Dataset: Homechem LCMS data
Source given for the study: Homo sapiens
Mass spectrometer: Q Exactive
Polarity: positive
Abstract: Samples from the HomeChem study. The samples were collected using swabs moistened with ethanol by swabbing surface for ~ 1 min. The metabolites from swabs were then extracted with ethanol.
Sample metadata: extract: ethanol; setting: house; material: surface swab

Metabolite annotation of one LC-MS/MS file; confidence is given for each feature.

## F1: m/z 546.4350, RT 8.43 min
strong (>30%): 97.1010 [C7H13+] 125.0958 [C8H13O+] 273.1688 [C14H25O5+] 313.2729 [C19H37O3+] 511.3981 [C30H55O6+]
medium (5-30%): 81.0699 [C6H9+] 83.0855 [C6H11+] 85.1011 [C6H13+] 95.0853 [C7H11+] 107.0852 [C8H11+] 109.1011 [C8H13+] 135.0801 [C9H11O+] 153.0905 [C9H13O2+] 171.1011 [C9H15O3+] 171.1376 [C10H19O2+] 189.1117 [C9H17O4+] 217.1429 [C11H21O4+] 227.1272 [C12H19O4+]
Assignment: Ion C30H60NO7+, likely [M+NH4]+ of C30H56O7; structure open. Class: Glycerolipids.
Chance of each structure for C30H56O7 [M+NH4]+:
CCCCCCCCCCCCCCCC(=O)OCC(CO)OC(=O)CCCCCCCC(=O)OCC (in silico) (0.06)
CCCCCCCCCCCCCCCC(=O)OC(CO)COC(=O)CCCCCCCC(=O)OCC (in silico) (0.06)
CCCCCCCCCCCCCCCC(=O)OCC(O)COC(=O)CCCCCCCC(=O)OCC (in silico) (0.04)
other (0.84)

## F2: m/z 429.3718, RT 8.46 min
strong (>30%): 429.3718 [C29H49O2+ (precursor)]
medium (5-30%): 81.0699 [C6H9+] 93.0697 [C7H9+] 95.0853 [C7H11+] 97.1010 [C7H13+] 107.0853 [C8H11+] 109.1010 [C8H13+] 121.1009 [C9H13+] 123.1166 [C9H15+] 133.1009 [C10H13+] 135.1165 [C10H15+] 145.1008 [C11H13+] 147.1165 [C11H15+] 157.1010 [C12H13+] 159.1166 [C12H15+] 175.1115 [C12H15O+] 393.3509 [C29H45+] 411.3615 [C29H47O+]
Assignment: Level 3: related to the [M+H]+ ion of 7-Oxocholesterol, CC(C)CCCC(C)C1CCC2C3C(=O)C=C4CC(O)CCC4(C)C3CCC12C, with +C2H4 (+28.0313 Da). (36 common, 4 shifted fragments) That gives C29H48O2 ([M+H]+). The formula is firmer than the structure.

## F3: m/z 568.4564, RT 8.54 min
strong (>30%): 125.0961 [C8H13O+] 149.0959 [C10H13O+] 151.1116 [C10H15O+] 167.1063 [C10H15O2+] 195.1014 [C11H15O3+]
medium (5-30%): 107.0853 [C8H11+] 111.0804 [C7H11O+] 133.1006 [C10H13+] 135.0802 [C9H11O+] 139.0753 [C8H11O2+] 139.1118 [C9H15O+] 145.1005 [C11H13+] 153.0910 [C9H13O2+] 177.0906 [C11H13O2+] 183.1013 [C10H15O3+] 259.1692 [C17H23O2+] 277.1799 [C17H25O3+] 295.1904 [C17H27O4+]
Assignment: Ion C33H62NO6+, likely [M+NH4]+ of C33H58O6; structure open.

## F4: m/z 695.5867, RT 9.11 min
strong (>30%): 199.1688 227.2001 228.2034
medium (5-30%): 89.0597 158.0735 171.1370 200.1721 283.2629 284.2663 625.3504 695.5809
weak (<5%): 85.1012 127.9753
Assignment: Not annotated.

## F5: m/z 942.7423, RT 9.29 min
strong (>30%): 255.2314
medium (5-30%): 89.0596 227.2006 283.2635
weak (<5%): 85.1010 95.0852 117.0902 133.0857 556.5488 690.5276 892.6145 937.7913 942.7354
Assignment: Not annotated.

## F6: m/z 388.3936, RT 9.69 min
strong (>30%): 91.0541 [C7H7+] 388.3934 [C27H50N+ (precursor)]
medium (5-30%): 296.3307 [C20H42N+]
weak (<5%): 119.0856
Assignment: N-Benzyldimethylstearyl ammonium, CCCCCCCCCCCCCCCCCC[N+](C)(C)Cc1ccccc1 or a close isomer (C27H50N, [M]+). Class: Benzene and substituted derivatives.
Chance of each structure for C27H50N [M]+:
N-Benzyldimethylstearyl ammonium, CCCCCCCCCCCCCCCCCC[N+](C)(C)Cc1ccccc1 (0.48)
other (0.52)
